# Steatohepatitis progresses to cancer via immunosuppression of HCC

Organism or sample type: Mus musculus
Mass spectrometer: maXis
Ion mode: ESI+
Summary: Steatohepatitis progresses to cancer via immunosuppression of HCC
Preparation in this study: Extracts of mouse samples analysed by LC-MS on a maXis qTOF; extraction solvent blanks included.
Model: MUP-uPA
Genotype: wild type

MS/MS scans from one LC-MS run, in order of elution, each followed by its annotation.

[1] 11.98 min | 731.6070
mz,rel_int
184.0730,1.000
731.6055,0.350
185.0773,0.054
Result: sphingomyelin; SM 36:1;O2; C41H83N2O6P; [M+H]+.
Assigned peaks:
  m/z 731.6055 C41H84N2O6P+ precursor
  m/z 184.0730 C5H15NO4P+

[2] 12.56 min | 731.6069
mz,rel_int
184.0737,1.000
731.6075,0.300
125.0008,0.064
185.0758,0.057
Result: [M+H]+ of SM 36:1;O2, C41H83N2O6P (rule-based lipid annotation).
Assigned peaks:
  m/z 731.6075 C41H84N2O6P+ precursor
  m/z 125.0008 C2H6O4P+

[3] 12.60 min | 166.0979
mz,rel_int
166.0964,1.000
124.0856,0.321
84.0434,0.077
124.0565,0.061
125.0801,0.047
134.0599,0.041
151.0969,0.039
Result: Likely formula C8H11N3O ([M+H]+, ion C8H12N3O+). Likely class: Organonitrogen compounds.
Assigned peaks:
  m/z 166.0964 C8H12N3O+ precursor
  m/z 124.0856 C6H10N3+ (C2H2O lost)
  m/z 84.0434 C4H6NO+ (C4H6N2 lost)
Candidates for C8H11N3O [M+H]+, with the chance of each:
  N-(2,5-dimethylpyrimidin-4-yl)acetamide, CC(=O)Nc1nc(C)ncc1C (in silico) 8%
  N-(2,6-dimethylpyrimidin-4-yl)acetamide, CC(=O)Nc1cc(C)nc(C)n1 (in silico) 6%
  N-(4,6-dimethylpyrimidin-2-yl)acetamide, CC(=O)Nc1nc(C)cc(C)n1 6%
  none of these 80%

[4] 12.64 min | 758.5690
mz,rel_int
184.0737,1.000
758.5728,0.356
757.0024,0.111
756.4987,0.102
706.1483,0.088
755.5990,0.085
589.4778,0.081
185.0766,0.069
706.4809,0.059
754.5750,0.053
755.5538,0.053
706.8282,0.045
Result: Lipid: PC 34:2 (C42H80NO8P, [M+H]+).
Assigned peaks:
  m/z 758.5728 C42H81NO8P+ precursor
  m/z 589.4778 C37H65O5+

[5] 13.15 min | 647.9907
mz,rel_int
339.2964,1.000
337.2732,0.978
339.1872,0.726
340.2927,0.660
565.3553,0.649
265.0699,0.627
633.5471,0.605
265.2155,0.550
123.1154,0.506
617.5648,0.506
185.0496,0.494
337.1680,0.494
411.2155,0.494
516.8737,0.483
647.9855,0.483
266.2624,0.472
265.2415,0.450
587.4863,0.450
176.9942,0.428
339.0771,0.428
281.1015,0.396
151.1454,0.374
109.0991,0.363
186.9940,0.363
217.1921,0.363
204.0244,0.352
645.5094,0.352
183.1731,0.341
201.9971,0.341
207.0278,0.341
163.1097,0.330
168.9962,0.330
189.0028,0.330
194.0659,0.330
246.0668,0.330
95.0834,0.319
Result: Unassigned.

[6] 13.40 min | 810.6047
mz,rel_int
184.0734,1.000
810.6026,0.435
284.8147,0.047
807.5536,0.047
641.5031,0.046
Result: phosphatidylcholine; PC 38:4; C46H84NO8P; [M+H]+.

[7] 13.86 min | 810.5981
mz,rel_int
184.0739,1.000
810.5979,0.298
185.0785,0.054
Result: Level 3: PC 38:4 | C46H84NO8P | [M+H]+.
